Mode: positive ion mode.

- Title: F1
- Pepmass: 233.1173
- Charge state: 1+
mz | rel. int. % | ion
233.115 | 7 | C14H17O3+ (precursor)
215.106 | 6 | C14H15O2+ (H2O lost)
215.071 | 3 | 
203.070 | 12 | C12H11O3+ (C2H6 lost)
197.096 | 6 | C14H13O+ (2 H2O lost)
173.060 | 100 | C11H9O2+ (C3H8O lost)
169.065 | 4 | 
157.065 | 8 | C11H9O+ (C3H8O2 lost)
145.065 | 27 | C10H9O+ (C4H8O2 lost)
144.057 | 15 | C10H8O+•
END
Ion formula C14H17O3+; adduct and structure open. Retention time: 155 s.

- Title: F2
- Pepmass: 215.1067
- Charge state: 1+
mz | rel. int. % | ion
215.106 | 47 | C14H15O2+ (precursor)
197.096 | 24 | C14H13O+ (H2O lost)
187.112 | 16 | C13H15O+ (CO lost)
173.060 | 100 | C11H9O2+ (C3H6 lost)
169.101 | 13 | C13H13+ (CH2O2 lost)
169.065 | 12 | C12H9O+ (C2H6O lost)
157.065 | 23 | C11H9O+ (C3H6O lost)
145.065 | 58 | C10H9O+ (C4H6O lost)
144.057 | 19 | C10H8O+•
55.055 | 10 | C4H7+
END
Ion formula C14H15O2+; adduct and structure open. Retention time: 156 s.

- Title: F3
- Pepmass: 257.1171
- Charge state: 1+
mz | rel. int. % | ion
257.117 | 48 | C16H17O3+ (precursor)
239.106 | 22 | C16H15O2+ (H2O lost)
215.070 | 100 | C13H11O3+ (C3H6 lost)
211.112 | 28 | C15H15O+ (CH2O2 lost)
197.096 | 37 | C14H13O+ (C2H4O2 lost)
197.059 | 24 | C13H9O2+ (C3H8O lost)
185.096 | 30 | C13H13O+ (C3H4O2 lost)
183.080 | 29 | C13H11O+ (C3H6O2 lost)
169.065 | 50 | C12H9O+ (C4H8O2 lost)
157.065 | 22 | C11H9O+
END
Ion formula C16H17O3+; adduct and structure open. Retention time: 156 s.

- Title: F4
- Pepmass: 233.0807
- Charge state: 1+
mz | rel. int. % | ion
233.081 | 27 | C13H13O4+ (precursor)
215.106 | 6 | 
203.070 | 14 | C12H11O3+ (CH2O lost)
197.096 | 6 | 
173.060 | 100 | C11H9O2+ (C2H4O2 lost)
169.101 | 3 | 
169.065 | 3 | 
157.065 | 7 | C11H9O+ (C2H4O3 lost)
145.065 | 27 | C10H9O+ (C3H4O3 lost)
144.057 | 16 | C10H8O+•
END
Ion formula C13H13O4+; adduct and structure open. Retention time: 157 s.

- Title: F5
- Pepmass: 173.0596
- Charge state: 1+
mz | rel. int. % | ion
173.060 | 100 | C11H9O2+ (precursor)
145.101 | 7 | 
145.065 | 55 | C10H9O+ (CO lost)
144.057 | 85 | C10H8O+•
131.085 | 12 | 
131.049 | 48 | C9H7O+ (C2H2O lost)
117.070 | 15 | C9H9+ (C2O2 lost)
115.054 | 13 | C9H7+ (C2H2O2 lost)
91.054 | 4 | C7H7+ (C4H2O2 lost)
55.055 | 3 | 
END
Ion formula C11H9O2+; adduct and structure open. Retention time: 157 s.

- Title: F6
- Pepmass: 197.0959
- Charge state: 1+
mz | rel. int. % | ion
197.096 | 100 | C14H13O+ (precursor)
182.073 | 8 | C13H10O+•
179.085 | 9 | C14H11+ (H2O lost)
169.101 | 49 | C13H13+ (CO lost)
169.065 | 69 | C12H9O+ (C2H4 lost)
168.057 | 32 | C12H8O+•
155.049 | 5 | C11H7O+ (C3H6 lost)
154.078 | 7 | C12H10+•
151.039 | 5 | 
141.070 | 25 | C11H9+ (C3H4O lost)
END
Ion formula C14H13O+; adduct and structure open. Retention time: 157 s.

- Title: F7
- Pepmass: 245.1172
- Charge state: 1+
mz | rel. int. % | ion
245.117 | 56 | C15H17O3+ (precursor)
227.106 | 12 | C15H15O2+ (H2O lost)
203.070 | 46 | C12H11O3+ (C3H6 lost)
187.075 | 100 | C12H11O2+ (C3H6O lost)
185.096 | 43 | C13H13O+ (C2H4O2 lost)
185.060 | 32 | C12H9O2+ (C3H8O lost)
173.060 | 15 | C11H9O2+ (C4H8O lost)
159.080 | 14 | C11H11O+ (C4H6O2 lost)
157.065 | 18 | C11H9O+ (C4H8O2 lost)
145.065 | 10 | C10H9O+
END
Ion formula C15H17O3+; adduct and structure open. Retention time: 159 s.

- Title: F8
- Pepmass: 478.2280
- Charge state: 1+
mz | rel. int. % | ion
173.096 | 19 | C12H13O+
149.096 | 38 | C10H13O+
149.060 | 39 | C9H9O2+
133.049 | 80 | C5H9O4+
115.039 | 100 | C5H7O3+
107.049 | 80 | C7H7O+
97.028 | 57 | C5H5O2+
87.044 | 42 | C4H7O2+
85.028 | 37 | C4H5O2+
69.034 | 40 | C4H5O+
END
C21H32O11, [M+NH4]+, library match (level 2). SMILES CC(CCc1ccc(O)cc1)OC1OC(COC2OCC(O)(CO)C2O)C(O)C(O)C1O Stereochemistry is not determined. (Lipids and lipid-like molecules / Fatty Acyls). Retention time: 160 s.

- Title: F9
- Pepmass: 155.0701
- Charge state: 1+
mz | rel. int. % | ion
155.070 | 10 | C8H11O3+ (precursor)
140.047 | 18 | C7H8O3+•
123.044 | 68 | C7H7O2+ (CH4O lost)
113.964 | 2 | 
105.045 | 5 | 
95.049 | 100 | C6H7O+ (C2H4O2 lost)
67.054 | 5 | C5H7+ (C3H4O3 lost)
53.039 | 2 | 
END
Ion formula C8H11O3+; adduct and structure open. Possibly formed in the source. Retention time: 161 s.

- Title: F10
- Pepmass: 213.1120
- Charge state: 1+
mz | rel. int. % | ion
213.112 | 20 | C11H17O4+ (precursor)
195.103 | 15 | 
175.096 | 6 | C8H15O4+ (C3H2 lost)
167.070 | 100 | C9H11O3+ (C2H6O lost)
163.075 | 32 | C10H11O2+ (CH6O2 lost)
157.086 | 4 | 
135.080 | 16 | C9H11O+ (C2H6O3 lost)
111.080 | 6 | C7H11O+
107.049 | 41 | C7H7O+
83.086 | 10 | C6H11+
END
Ion formula C11H17O4+; adduct and structure open. Retention time: 161 s.

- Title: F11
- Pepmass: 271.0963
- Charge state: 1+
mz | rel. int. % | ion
271.095 | 99 | C16H15O4+ (precursor)
221.060 | 32 | C15H9O2+ (CH6O2 lost)
211.075 | 84 | C14H11O2+ (C2H4O2 lost)
193.063 | 55 | 
184.057 | 22 | 
183.080 | 87 | C13H11O+ (C3H4O3 lost)
165.070 | 100 | C13H9+
155.085 | 27 | C12H11+
153.070 | 35 | C12H9+
107.049 | 29 | C7H7O+
END
Ion formula C16H15O4+; adduct and structure open. Class: Stilbenes. Retention time: 162 s.

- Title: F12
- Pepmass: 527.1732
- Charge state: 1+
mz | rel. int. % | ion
527.172 | 100 | C22H32NaO13+ (precursor)
317.084 | 79 | C11H18NaO9+
264.969 | 6 | 
233.078 | 19 | C11H14NaO4+
94.931 | 5 | 
66.889 | 5 | 
62.923 | 5 | 
END
Ion formula C22H32NaO13+; adduct and structure open. Retention time: 162 s.
Candidates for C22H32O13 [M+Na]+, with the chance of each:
  11% COc1cc(C=CCO)cc(OC)c1OC1OC(CO)C(O)C(O)C1OC1OCC(O)(CO)C1O
  9% COc1cc(C=CCO)cc(OC)c1OC1OCC(O)(COC2OC(CO)C(O)C(O)C2O)C1O
  7% Multifidol 2-[apiosyl-(1->6)-glucoside], CCC(C)C(=O)c1c(O)cc(O)cc1OC1OC(COC2OCC(O)(CO)C2O)C(O)C(O)C1O
  6% COc1cc(C=CCO)cc(OC2OC(CO)C(O)C(O)C2OC2OCC(O)(CO)C2O)c1OC
  5% COc1cc(C=CCO)cc(OC)c1OC1OC(COC2OCC(O)(CO)C2O)C(O)C(O)C1O
  62% something else

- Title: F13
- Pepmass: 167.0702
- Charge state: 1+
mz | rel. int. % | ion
167.070 | 100 | C9H11O3+ (precursor)
149.096 | 17 | 
124.052 | 7 | C7H8O2+•
123.044 | 7 | C7H7O2+ (C2H4O lost)
121.101 | 9 | 
109.065 | 13 | C7H9O+ (C2H2O2 lost)
107.085 | 22 | 
107.049 | 15 | C7H7O+ (C2H4O2 lost)
84.960 | 9 | 
79.054 | 11 | C6H7+ (C3H4O3 lost)
END
Ion formula C9H11O3+; adduct and structure open. Possibly formed in the source. Retention time: 162 s.

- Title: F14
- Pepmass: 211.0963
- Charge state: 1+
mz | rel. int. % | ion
211.094 | 20 | C11H15O4+ (precursor)
193.122 | 16 | 
193.085 | 19 | C11H13O3+ (H2O lost)
179.070 | 31 | C10H11O3+ (CH4O lost)
151.112 | 27 | 
151.075 | 16 | C9H11O2+ (C2H4O2 lost)
133.101 | 38 | C10H13+ (CH2O4 lost)
119.049 | 19 | C8H7O+ (C3H8O3 lost)
105.070 | 19 | C8H9+
57.034 | 100 | C3H5O+
END
Ion formula C11H15O4+; adduct and structure open. Retention time: 163 s.

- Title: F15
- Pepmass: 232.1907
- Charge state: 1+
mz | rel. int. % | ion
232.191 | 100 | C12H26NO3+ (precursor)
214.180 | 45 | C12H24NO2+ (H2O lost)
196.169 | 20 | C12H22NO+ (2 H2O lost)
114.128 | 14 | C7H16N+
112.076 | 33 | C6H10NO+
101.059 | 14 | C5H9O2+
100.076 | 10 | C5H10NO+
84.089 | 10 | 
84.081 | 22 | C5H10N+
55.055 | 13 | C4H7+
END
C12H26NO3+; most likely C12H25NO3 as [M+H]+. No structure assigned. Retention time: 163 s.

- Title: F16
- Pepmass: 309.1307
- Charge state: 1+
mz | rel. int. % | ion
309.131 | 100 | C14H22NaO6+ (precursor)
291.158 | 1 | 
279.121 | 2 | C13H20NaO5+ (CH2O lost)
278.114 | 2 | 
251.125 | 1 | 
234.086 | 38 | C11H15NaO4+•
219.064 | 2 | 
96.044 | 1 | 
84.081 | 1 | 
70.066 | 1 | 
END
C14H22NaO6+; most likely C14H22O6 as [M+Na]+. No structure assigned. Retention time: 163 s.
Candidates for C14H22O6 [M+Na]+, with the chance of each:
  48% COc1cc(CCCO)cc(OC)c1OC(CO)CO
  52% something else

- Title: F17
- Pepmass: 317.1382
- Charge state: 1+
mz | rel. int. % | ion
299.128 | 16 | C18H19O4+ (H2O lost)
271.096 | 31 | C16H15O4+ (C2H6O lost)
253.086 | 12 | C16H13O3+ (C2H8O2 lost)
175.075 | 45 | C11H11O2+
157.065 | 14 | C11H9O+
151.075 | 72 | C9H11O2+
149.060 | 35 | C9H9O2+
147.044 | 16 | C9H7O2+
137.060 | 100 | C8H9O2+
123.044 | 12 | C7H7O2+
END
C18H21O5+; most likely C18H20O5 as [M+H]+. No structure assigned. Retention time: 165 s.

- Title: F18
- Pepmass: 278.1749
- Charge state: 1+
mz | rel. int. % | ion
278.176 | 100 | C16H24NO3+ (precursor)
260.165 | 10 | C16H22NO2+ (H2O lost)
171.125 | 10 | 
149.060 | 26 | C9H9O2+
148.076 | 17 | C9H10NO+
147.080 | 12 | C10H11O+
136.062 | 7 | 
133.065 | 44 | C9H9O+
121.065 | 6 | C8H9O+
58.066 | 7 | C3H8N+
END
Ion formula C16H24NO3+; adduct and structure open. Retention time: 165 s.

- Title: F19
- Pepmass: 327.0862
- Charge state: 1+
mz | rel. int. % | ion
327.086 | 43 | C18H15O6+ (precursor)
309.076 | 7 | C18H13O5+ (H2O lost)
217.050 | 8 | C12H9O4+
205.049 | 20 | C11H9O4+
189.054 | 11 | C11H9O3+
177.054 | 12 | C10H9O3+
175.039 | 100 | C10H7O3+
163.039 | 13 | C9H7O3+
147.044 | 18 | C9H7O2+
123.044 | 15 | C7H7O2+
END
Ion formula C18H15O6+; adduct and structure open. Class: Flavonoids. Retention time: 167 s.

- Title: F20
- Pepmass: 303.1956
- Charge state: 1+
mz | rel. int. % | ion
303.196 | 100 | C19H27O3+ (precursor)
285.185 | 43 | C19H25O2+ (H2O lost)
267.174 | 18 | C19H23O+ (2 H2O lost)
249.164 | 5 | C19H21+ (3 H2O lost)
239.179 | 11 | C18H23+ (CH2O2 + H2O lost)
213.127 | 6 | C15H17O+ (C4H10O2 lost)
183.117 | 5 | C14H15+
173.097 | 6 | C12H13O+
145.101 | 9 | C11H13+
121.064 | 9 | C8H9O+
END
Ion formula C19H27O3+; adduct and structure open. Retention time: 167 s.

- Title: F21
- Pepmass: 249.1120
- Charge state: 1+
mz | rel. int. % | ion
249.112 | 100 | C14H17O4+ (precursor)
231.101 | 9 | C14H15O3+ (H2O lost)
204.078 | 15 | C12H12O3+•
189.091 | 11 | C12H13O2+ (C2H4O2 lost)
187.075 | 24 | C12H11O2+ (C2H6O2 lost)
171.080 | 8 | C12H11O+ (C2H6O3 lost)
161.096 | 9 | C11H13O+ (C3H4O3 lost)
159.080 | 32 | C11H11O+ (C3H6O3 lost)
131.085 | 17 | C10H11+
129.070 | 10 | C10H9+
END
Ion formula C14H17O4+; adduct and structure open. Retention time: 168 s.

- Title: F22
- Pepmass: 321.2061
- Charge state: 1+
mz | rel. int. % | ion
321.209 | 73 | C19H29O4+ (precursor)
303.196 | 100 | C19H27O3+ (H2O lost)
285.184 | 96 | C19H25O2+ (2 H2O lost)
267.176 | 19 | 
249.164 | 26 | C19H21+ (H8O4 lost)
192.174 | 17 | 
173.096 | 43 | C12H13O+
155.034 | 32 | C7H7O4+
145.101 | 22 | C11H13+
84.081 | 19 | 
END
Formula only (level 4): C19H28O4, [M+H]+. Retention time: 169 s.

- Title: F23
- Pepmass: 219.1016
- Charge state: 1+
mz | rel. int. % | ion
219.101 | 95 | C13H15O3+ (precursor)
201.091 | 40 | C13H13O2+ (H2O lost)
189.091 | 100 | C12H13O2+ (CH2O lost)
175.075 | 14 | C11H11O2+ (C2H4O lost)
174.067 | 45 | C11H10O2+•
159.080 | 34 | C11H11O+ (C2H4O2 lost)
157.065 | 17 | C11H9O+ (C2H6O2 lost)
141.070 | 19 | C11H9+ (C2H6O3 lost)
131.085 | 32 | C10H11+ (C3H4O3 lost)
129.070 | 17 | C10H9+ (C3H6O3 lost)
END
Ion formula C13H15O3+; adduct and structure open. Retention time: 169 s.

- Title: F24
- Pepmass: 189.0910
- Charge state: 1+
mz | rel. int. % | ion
189.091 | 100 | C12H13O2+ (precursor)
174.067 | 28 | C11H10O2+•
161.096 | 21 | C11H13O+ (CO lost)
161.060 | 7 | C10H9O2+ (C2H4 lost)
157.065 | 14 | C11H9O+ (CH4O lost)
147.117 | 8 | 
143.085 | 6 | C11H11+ (CH2O2 lost)
131.085 | 7 | C10H11+ (C2H2O2 lost)
129.070 | 18 | C10H9+ (C2H4O2 lost)
105.070 | 5 | C8H9+ (C4H4O2 lost)
END
Ion formula C12H13O2+; adduct and structure open. Retention time: 170 s.

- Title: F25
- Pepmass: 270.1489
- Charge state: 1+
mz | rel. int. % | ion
270.149 | 100 | C17H20NO2+ (precursor)
170.096 | 60 | C12H12N+
101.060 | 12 | C5H9O2+
83.049 | 4 | C5H7O+
59.049 | 2 | 
55.055 | 10 | C4H7+
END
C17H20NO2+; most likely C17H20NO2 as [M]+. No structure assigned. Retention time: 171 s.
Candidates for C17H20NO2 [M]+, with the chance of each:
  9% O=C(O)CCCC[n+]1ccc(Cc2ccccc2)cc1 (in silico)
  8% O=C(O)CCCC[n+]1cccc(Cc2ccccc2)c1 (in silico)
  83% something else

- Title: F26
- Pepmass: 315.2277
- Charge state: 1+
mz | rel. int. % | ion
315.229 | 24 | C16H31N2O4+ (precursor)
279.137 | 29 | 
269.222 | 12 | C15H29N2O2+ (CH2O2 lost)
237.091 | 13 | 
211.075 | 27 | 
201.123 | 100 | C9H17N2O3+
157.133 | 18 | C8H17N2O+
126.091 | 23 | C7H12NO+
98.096 | 90 | C6H12N+
84.081 | 45 | C5H10N+
END
Ion formula C16H31N2O4+; adduct and structure open. Class: Carboxylic acids and derivatives. Retention time: 171 s.

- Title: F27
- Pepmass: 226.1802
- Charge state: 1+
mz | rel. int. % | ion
226.180 | 100 | C13H24NO2+ (precursor)
181.049 | 6 | 
180.101 | 4 | 
155.070 | 4 | 
150.091 | 12 | 
116.071 | 79 | C5H10NO2+
98.060 | 43 | C5H8NO+
87.044 | 8 | C4H7O2+
73.029 | 3 | C3H5O2+
70.065 | 5 | C4H8N+
END
Ion formula C13H24NO2+; adduct and structure open. Retention time: 175 s.
Candidates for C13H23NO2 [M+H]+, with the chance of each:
  13% CC(C)(C)C1=CCN(CCCC(=O)O)CC1 (in silico)
  87% something else

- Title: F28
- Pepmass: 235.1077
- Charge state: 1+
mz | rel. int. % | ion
235.107 | 100 | C12H15N2O3+ (precursor)
217.121 | 6 | 
217.097 | 86 | C12H13N2O2+ (H2O lost)
191.081 | 63 | C10H11N2O2+ (C2H4O lost)
189.127 | 7 | 
189.102 | 16 | C11H13N2O+ (CH2O2 lost)
175.111 | 6 | 
173.071 | 5 | C10H9N2O+ (C2H6O2 lost)
157.101 | 6 | 
147.092 | 18 | C9H11N2+ (C3H4O3 lost)
END
C12H15N2O3+; most likely C12H14N2O3 as [M+H]+. No structure assigned. Retention time: 176 s.
Candidates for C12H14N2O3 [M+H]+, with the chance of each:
  29% 4-(2-hydroxyethyl)-6,7-dimethyl-1H-quinoxaline-2,3-dione, Cc1cc2[nH]c(=O)c(=O)n(CCO)c2cc1C
  71% something else

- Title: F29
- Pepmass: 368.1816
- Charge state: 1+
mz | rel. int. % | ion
236.139 | 100 | C12H18N3O2+
218.129 | 45 | C12H16N3O+
148.050 | 7 | C7H6N3O+
END
C17H26N3O6+; most likely C17H25N3O6 as [M+H]+. No structure assigned. Class: Pyrimidine nucleosides. Retention time: 177 s.
Candidates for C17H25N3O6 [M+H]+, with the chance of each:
  15% CCCCCC(O)c1cnc2ccn(C3OC(CO)C(O)C3O)c(=O)n12 (in silico)
  85% something else

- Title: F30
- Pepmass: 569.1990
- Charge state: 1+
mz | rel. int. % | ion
569.199 | 22 | C28H34NaO11+ (precursor)
205.047 | 100 | C9H10NaO4+
END
C28H34NaO11+; most likely C28H34O11 as [M+Na]+. No structure assigned. Retention time: 177 s.

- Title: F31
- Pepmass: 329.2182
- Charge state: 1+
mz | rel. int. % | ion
329.218 | 100 | C15H29N4O4+ (precursor)
175.119 | 40 | C6H15N4O2+
158.092 | 27 | C6H12N3O2+
155.106 | 46 | C9H15O2+
137.096 | 10 | C9H13O+
116.070 | 12 | C5H10NO2+
112.087 | 11 | C5H10N3+
95.085 | 15 | 
70.065 | 19 | C4H8N+
60.056 | 8 | 
END
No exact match. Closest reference: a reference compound, CCCC=CC(=O)NC(CCCNC(=N)N)C(=O)O ([M+H]+ 271.1765), shifted by +58.0419 (+C3H6O). (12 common, 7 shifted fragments) Likely C15H28N4O4, observed as [M+H]+. The formula is firmer than the structure. Retention time: 178 s.

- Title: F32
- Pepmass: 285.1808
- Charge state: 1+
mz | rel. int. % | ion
285.181 | 15 | C14H25N2O4+ (precursor)
267.170 | 100 | C14H23N2O3+ (H2O lost)
140.143 | 27 | C9H18N+
137.071 | 4 | 
126.128 | 22 | C8H16N+
112.087 | 8 | 
109.101 | 4 | 
84.081 | 4 | 
71.069 | 6 | 
70.065 | 45 | C4H8N+
END
Ion formula C14H25N2O4+; adduct and structure open. Retention time: 179 s.

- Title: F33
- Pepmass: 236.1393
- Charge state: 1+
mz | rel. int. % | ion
236.139 | 100 | C12H18N3O2+ (precursor)
218.153 | 7 | 
218.129 | 70 | C12H16N3O+ (H2O lost)
190.159 | 10 | 
162.066 | 2 | 
149.058 | 5 | 
148.050 | 34 | C7H6N3O+ (C5H12O lost)
136.050 | 13 | C6H6N3O+
END
Ion formula C12H18N3O2+; adduct and structure open. Retention time: 179 s.

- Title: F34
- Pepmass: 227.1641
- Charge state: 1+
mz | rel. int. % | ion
209.153 | 40 | C13H21O2+ (H2O lost)
191.143 | 23 | C13H19O+ (2 H2O lost)
151.112 | 93 | C10H15O+ (C3H8O2 lost)
127.075 | 20 | C7H11O2+
125.096 | 100 | C8H13O+
123.080 | 31 | C8H11O+
109.101 | 55 | C8H13+
99.080 | 32 | C6H11O+
71.049 | 27 | C4H7O+
69.034 | 23 | C4H5O+
END
C13H23O3+; most likely C13H22O3 as [M+H]+. No structure assigned. Retention time: 180 s.
Candidates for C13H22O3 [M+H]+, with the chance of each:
  19% 6,6-dimethyl-2,5,10-undecanetrione, CC(=O)CCCC(C)(C)C(=O)CCC(C)=O
  81% something else

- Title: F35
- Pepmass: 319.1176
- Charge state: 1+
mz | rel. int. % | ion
319.116 | 23 | C17H19O6+ (precursor)
301.106 | 8 | 
273.112 | 10 | C16H17O4+ (CH2O2 lost)
241.086 | 7 | C15H13O3+ (C2H6O3 lost)
213.091 | 5 | C14H13O2+
181.064 | 3 | 
177.054 | 100 | C10H9O3+
151.039 | 59 | C8H7O3+
149.060 | 38 | C9H9O2+
137.059 | 4 | 
END
C17H19O6+; most likely C17H18O6 as [M+H]+. No structure assigned. Retention time: 180 s.
Candidates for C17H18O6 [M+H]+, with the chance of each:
  41% COc1cc(C(=O)C(CO)c2ccc(O)c(OC)c2)ccc1O
  18% Erone, COc1cc(C(=O)C(CO)Oc2ccccc2OC)ccc1O
  7% COc1ccc(C(=O)C(O)Cc2ccc(O)c(OC)c2)c(O)c1
  4% COc1ccc(O)c(C(=O)C(CO)c2ccc(OC)c(O)c2)c1
  30% something else

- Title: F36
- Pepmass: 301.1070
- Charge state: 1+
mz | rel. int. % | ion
301.106 | 19 | C17H17O5+ (precursor)
273.112 | 6 | 
241.086 | 6 | C15H13O3+ (C2H4O2 lost)
213.091 | 3 | C14H13O2+ (C3H4O3 lost)
209.060 | 3 | 
181.064 | 5 | 
177.054 | 100 | C10H9O3+
151.039 | 21 | C8H7O3+
149.060 | 40 | C9H9O2+
137.060 | 7 | C8H9O2+
END
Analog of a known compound (COc1ccc2c(c1)C(=O)CC(c1ccccc1)O2); mass difference +46.0055, +CH2O2. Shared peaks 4, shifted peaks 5. That gives C17H16O5 ([M+H]+). The scaffold is a hypothesis. Retention time: 181 s.

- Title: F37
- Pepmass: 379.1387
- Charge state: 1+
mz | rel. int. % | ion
333.133 | 9 | C18H21O6+ (CH2O2 lost)
301.107 | 11 | C17H17O5+ (C2H6O3 lost)
273.114 | 10 | 
269.082 | 5 | 
207.065 | 100 | C11H11O4+
181.085 | 7 | C10H13O3+
181.049 | 84 | C9H9O4+
179.070 | 24 | C10H11O3+
167.070 | 16 | C9H11O3+
151.075 | 4 | C9H11O2+
END
C19H23O8+; most likely C19H22O8 as [M+H]+. No structure assigned. Retention time: 181 s.
Candidates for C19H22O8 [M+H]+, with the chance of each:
  19% COc1cc(C(=O)C(CO)c2cc(OC)c(O)c(OC)c2)cc(OC)c1O
  7% COc1cc(C(=O)C(CO)Oc2c(OC)cccc2OC)cc(OC)c1O
  74% something else

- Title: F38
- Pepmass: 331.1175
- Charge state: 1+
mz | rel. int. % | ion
331.116 | 4 | C18H19O6+ (precursor)
313.107 | 15 | C18H17O5+ (H2O lost)
295.096 | 11 | C18H15O4+ (2 H2O lost)
177.054 | 6 | C10H9O3+
165.055 | 11 | C9H9O3+
161.060 | 6 | C10H9O2+
151.075 | 7 | C9H11O2+
149.060 | 100 | C9H9O2+
137.060 | 5 | C8H9O2+
123.044 | 16 | C7H7O2+
END
C18H19O6+; most likely C18H18O6 as [M+H]+. No structure assigned. Class: Furanoid lignans. Retention time: 181 s.
Candidates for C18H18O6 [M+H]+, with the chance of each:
  13% 3,4-bis[(3,4-dihydroxyphenyl)methyl]oxolan-2-one, O=C1OCC(Cc2ccc(O)c(O)c2)C1Cc1ccc(O)c(O)c1
  6% O=C1OCC(Cc2cc(O)cc(O)c2)C1Cc1cc(O)cc(O)c1 (in silico)
  81% something else

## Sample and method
Source given for the study: environmental samples
Mass spectrometer: Q Exactive
Method: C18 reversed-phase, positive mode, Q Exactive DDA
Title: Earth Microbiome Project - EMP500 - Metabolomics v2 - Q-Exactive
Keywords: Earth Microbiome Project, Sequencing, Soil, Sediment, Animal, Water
